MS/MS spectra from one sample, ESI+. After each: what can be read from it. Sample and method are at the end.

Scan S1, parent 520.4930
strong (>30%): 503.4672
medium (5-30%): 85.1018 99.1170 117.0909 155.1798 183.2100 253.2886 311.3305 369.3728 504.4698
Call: Likely formula C30H62O5 ([M+NH4]+, ion C30H66NO5+). Estimated probability 0.96. Elutes at 1063 s.
Structure candidates for C30H62O5 [M+NH4]+, most likely first: CCCCCCCCCCCCCCCCCCOCC(C)OCC(C)OCC(C)OCC(C)O, p=13%; 2-[2-[2-(2-octadecoxypropoxy)propoxy]propoxy]propan-1-ol, CCCCCCCCCCCCCCCCCCOC(C)COC(C)COC(C)COC(C)CO, p=4%; something else, p=83%
Peaks: 85.1018 = C6H13+; 99.1170 = C7H15+; 117.0909 = C6H13O2+; 155.1798 = C11H23+; 183.2100 = C13H27+; 253.2886 = C18H37+; 503.4672 = C30H63O5+ loss of NH3

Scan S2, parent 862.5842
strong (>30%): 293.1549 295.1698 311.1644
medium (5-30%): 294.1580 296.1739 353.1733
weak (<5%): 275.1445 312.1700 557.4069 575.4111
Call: No annotation. Elutes at 1070 s.

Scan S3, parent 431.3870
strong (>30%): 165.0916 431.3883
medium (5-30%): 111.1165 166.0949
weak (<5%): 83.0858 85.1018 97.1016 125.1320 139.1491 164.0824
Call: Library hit: alpha-Tocopherol; C29H50O2; [M+H]+; Cc1c(C)c2c(c(C)c1O)CCC(C)(CCCC(C)CCCC(C)CCCC(C)C)O2. The spectrum does not place double bonds or branches. Elutes at 1073 s.
Peaks: 83.0858 = C6H11+; 97.1016 = C7H13+; 111.1165 = C8H15+; 125.1320 = C9H17+; 165.0916 = C10H13O2+; 431.3883 = C29H51O2+ (precursor)

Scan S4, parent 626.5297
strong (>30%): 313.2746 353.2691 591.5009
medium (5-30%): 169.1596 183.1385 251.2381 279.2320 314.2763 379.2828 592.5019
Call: Tentative composition C37H72NO6+. Elutes at 1075 s.
Peaks: 169.1596 = C11H21O+; 183.1385 = C11H19O2+; 251.2381 = C17H31O+; 279.2320 = C18H31O2+; 313.2746 = C19H37O3+; 353.2691 = C21H37O4+; 591.5009 = C37H67O5+ loss of H2O + NH3

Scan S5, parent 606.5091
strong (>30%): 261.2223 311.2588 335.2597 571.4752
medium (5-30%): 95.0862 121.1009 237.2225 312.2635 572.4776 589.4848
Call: Head-group and chain ions give diacylglycerol: DG 16:1_18:3, C37H64O5, [M+NH4]+. Elutes at 1079 s.
Peaks: 95.0862 = C7H11+; 121.1009 = C9H13+; 237.2225 = C16H29O+; 261.2223 = C18H29O+; 311.2588 = C19H35O3+; 335.2597 = C21H35O3+; 571.4752 = C37H63O4+ loss of H2O + NH3; 589.4848 = C37H65O5+ loss of NH3

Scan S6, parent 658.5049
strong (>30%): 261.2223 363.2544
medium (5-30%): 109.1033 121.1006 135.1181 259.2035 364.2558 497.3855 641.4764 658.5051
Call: Likely formula C40H64O6 ([M+NH4]+, ion C40H68NO6+). Estimated probability 0.97. Elutes at 1089 s.
Peaks: 121.1006 = C9H13+; 135.1181 = C10H15+; 261.2223 = C18H29O+; 363.2544 = C22H35O4+; 497.3855 = C29H53O6+; 641.4764 = C40H65O6+ loss of NH3; 658.5051 = C40H68NO6+ (precursor)

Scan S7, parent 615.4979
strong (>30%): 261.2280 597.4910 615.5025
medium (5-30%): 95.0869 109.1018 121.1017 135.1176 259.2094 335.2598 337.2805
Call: Likely formula C39H66O5 ([M+H]+, ion C39H67O5+). Estimated probability 0.94. Elutes at 1090 s.
Peaks: 109.1018 = C8H13+; 121.1017 = C9H13+; 135.1176 = C10H15+; 335.2598 = C21H35O3+; 597.4910 = C39H65O4+ loss of H2O; 615.5025 = C39H67O5+ (precursor)

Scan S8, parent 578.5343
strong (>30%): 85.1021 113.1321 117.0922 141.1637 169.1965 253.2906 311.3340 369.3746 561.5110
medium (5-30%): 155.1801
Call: Likely formula C33H68O6 ([M+NH4]+, ion C33H72NO6+). Estimated probability 0.92. Elutes at 1090 s.
Structure candidates for C33H68O6 [M+NH4]+, most likely first: CCCCCCCCCCCCCCCCCCOCC(C)OCC(C)OCC(C)OCC(C)OCC(C)O, p=10%; something else, p=90%
Peaks: 85.1021 = C6H13+; 113.1321 = C8H17+; 117.0922 = C6H13O2+; 141.1637 = C10H21+; 155.1801 = C11H23+; 253.2906 = C18H37+; 561.5110 = C33H69O6+ loss of NH3

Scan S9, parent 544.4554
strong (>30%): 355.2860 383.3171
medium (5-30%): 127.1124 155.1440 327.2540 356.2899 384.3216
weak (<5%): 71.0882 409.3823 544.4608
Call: Likely formula C31H58O6 ([M+NH4]+, ion C31H62NO6+). Estimated probability 0.98. Elutes at 1091 s.
Peaks: 127.1124 = C8H15O+; 155.1440 = C10H19O+; 327.2540 = C19H35O4+; 355.2860 = C21H39O4+; 383.3171 = C23H43O4+; 544.4608 = C31H62NO6+ (precursor)

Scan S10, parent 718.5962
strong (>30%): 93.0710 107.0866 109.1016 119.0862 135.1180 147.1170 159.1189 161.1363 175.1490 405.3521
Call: Ion formula C44H80NO6+; adduct and structure open. Estimated probability 0.94. Elutes at 1096 s.
Peaks: 93.0710 = C7H9+; 107.0866 = C8H11+; 109.1016 = C8H13+; 119.0862 = C9H11+; 135.1180 = C10H15+; 147.1170 = C11H15+; 175.1490 = C13H19+

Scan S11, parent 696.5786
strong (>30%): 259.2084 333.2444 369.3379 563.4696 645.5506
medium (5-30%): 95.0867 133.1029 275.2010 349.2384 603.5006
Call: Ion formula C41H78NO7+; adduct and structure open. Estimated probability 0.98. Elutes at 1097 s.
Peaks: 95.0867 = C7H11+; 275.2010 = C18H27O2+; 349.2384 = C21H33O4+; 369.3379 = C23H45O3+; 603.5006 = C38H67O5+ loss of C3H11NO2

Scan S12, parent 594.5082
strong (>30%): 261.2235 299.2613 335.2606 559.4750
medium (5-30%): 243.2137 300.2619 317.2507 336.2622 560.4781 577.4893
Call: Ion formula C36H68NO5+; adduct and structure open. Estimated probability 1.00. Elutes at 1101 s.
Peaks: 299.2613 = C21H33N+•; 335.2606 = C21H35O3+; 559.4750 = C36H63O4+ loss of H2O + NH3

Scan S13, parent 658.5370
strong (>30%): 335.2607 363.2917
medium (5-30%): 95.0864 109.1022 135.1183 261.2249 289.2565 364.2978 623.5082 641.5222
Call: Ion formula C41H72NO5+; adduct and structure open. Estimated probability 0.99. Elutes at 1103 s.
Peaks: 95.0864 = C7H11+; 109.1022 = C8H13+; 363.2917 = C23H39O3+; 623.5082 = C41H67O4+ loss of H2O + NH3

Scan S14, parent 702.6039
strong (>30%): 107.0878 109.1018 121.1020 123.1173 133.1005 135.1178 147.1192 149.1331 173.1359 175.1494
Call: Ion formula C44H80NO5+; adduct and structure open. Estimated probability 0.91. Elutes at 1112 s.
Peaks: 109.1018 = C8H13+; 121.1020 = C9H13+; 123.1173 = C9H15+; 133.1005 = C10H13+; 135.1178 = C10H15+; 149.1331 = C11H17+; 175.1494 = C13H19+

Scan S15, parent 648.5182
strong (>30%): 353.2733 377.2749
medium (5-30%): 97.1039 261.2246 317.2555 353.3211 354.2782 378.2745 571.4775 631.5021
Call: Ion formula C39H70NO6+; adduct and structure open. Estimated probability 0.97. Elutes at 1157 s.
Peaks: 353.2733 = C24H35NO+•; 353.3211 = C26H41+; 378.2745 = C23H38O4+•

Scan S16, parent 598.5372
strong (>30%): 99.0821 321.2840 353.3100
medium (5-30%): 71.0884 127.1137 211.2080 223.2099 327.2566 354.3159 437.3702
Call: No annotation. Elutes at 1163 s.

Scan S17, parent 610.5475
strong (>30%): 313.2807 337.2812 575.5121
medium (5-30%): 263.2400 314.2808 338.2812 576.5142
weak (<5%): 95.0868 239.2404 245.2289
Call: No annotation. Elutes at 1185 s.

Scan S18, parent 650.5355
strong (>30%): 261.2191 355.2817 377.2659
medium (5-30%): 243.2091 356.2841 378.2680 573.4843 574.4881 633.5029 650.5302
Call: Likely formula C39H68O6 ([M+NH4]+, ion C39H72NO6+). Estimated probability 0.99. Elutes at 1192 s.
Peaks: 243.2091 = C18H27+; 355.2817 = C21H39O4+; 377.2659 = C23H37O4+; 573.4843 = C37H65O4+ loss of C2H7NO2; 650.5302 = C39H72NO6+ (precursor)

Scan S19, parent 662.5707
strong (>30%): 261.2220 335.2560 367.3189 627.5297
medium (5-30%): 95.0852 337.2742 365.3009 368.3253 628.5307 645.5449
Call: Ion formula C41H76NO5+; adduct and structure open. Class: Glycerolipids. Estimated probability 1.00. Elutes at 1195 s.
Peaks: 95.0852 = C7H11+; 261.2220 = C18H29O+; 335.2560 = C21H35O3+; 337.2742 = C21H37O3+; 367.3189 = C23H43O3+; 627.5297 = C41H71O4+ loss of H2O + NH3; 645.5449 = C41H73O5+ loss of NH3

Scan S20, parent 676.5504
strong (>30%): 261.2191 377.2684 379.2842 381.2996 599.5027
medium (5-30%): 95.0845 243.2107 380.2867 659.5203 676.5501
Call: Likely formula C41H70O6 ([M+NH4]+, ion C41H74NO6+). Estimated probability 0.96. Elutes at 1196 s.
Peaks: 95.0845 = C7H11+; 243.2107 = C18H27+; 377.2684 = C23H37O4+; 379.2842 = C23H39O4+; 381.2996 = C23H41O4+; 599.5027 = C39H67O4+ loss of C2H7NO2; 659.5203 = C41H71O6+ loss of NH3; 676.5501 = C41H74NO6+ (precursor)

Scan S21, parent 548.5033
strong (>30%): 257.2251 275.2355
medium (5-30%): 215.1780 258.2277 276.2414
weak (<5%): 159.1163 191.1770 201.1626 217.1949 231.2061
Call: Likely formula C35H62O3 ([M+NH4]+, ion C35H66NO3+). Estimated probability 0.95. Elutes at 1197 s.
Peaks: 159.1163 = C12H15+; 215.1780 = C16H23+; 257.2251 = C19H29+; 275.2355 = C19H31O+

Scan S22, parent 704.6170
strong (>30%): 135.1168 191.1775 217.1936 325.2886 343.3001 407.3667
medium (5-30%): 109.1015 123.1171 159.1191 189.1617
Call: Likely formula C44H78O5 ([M+NH4]+, ion C44H82NO5+). Estimated probability 0.94. Elutes at 1199 s.
Peaks: 109.1015 = C8H13+; 123.1171 = C9H15+; 135.1168 = C10H15+; 217.1936 = C16H25+; 325.2886 = C24H37+; 343.3001 = C24H39O+

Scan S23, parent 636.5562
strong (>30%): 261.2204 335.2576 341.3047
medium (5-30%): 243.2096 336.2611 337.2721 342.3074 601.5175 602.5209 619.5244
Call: Fragments are those of a diacylglycerol. Mass fits DG 18:0_18:3, C39H70O5, as [M+NH4]+. Elutes at 1201 s.
Peaks: 243.2096 = C18H27+; 261.2204 = C18H29O+; 335.2576 = C21H35O3+; 337.2721 = C21H37O3+; 341.3047 = C21H41O3+; 601.5175 = C39H69O4+ loss of H2O + NH3

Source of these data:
Organism or sample type: Euphorbia cyparissias
Instrument: Maxis II q-TOF
Study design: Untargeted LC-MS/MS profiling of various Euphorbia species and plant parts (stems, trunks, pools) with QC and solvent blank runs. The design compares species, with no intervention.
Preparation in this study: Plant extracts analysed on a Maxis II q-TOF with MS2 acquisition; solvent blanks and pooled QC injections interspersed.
Study: Various plant parts
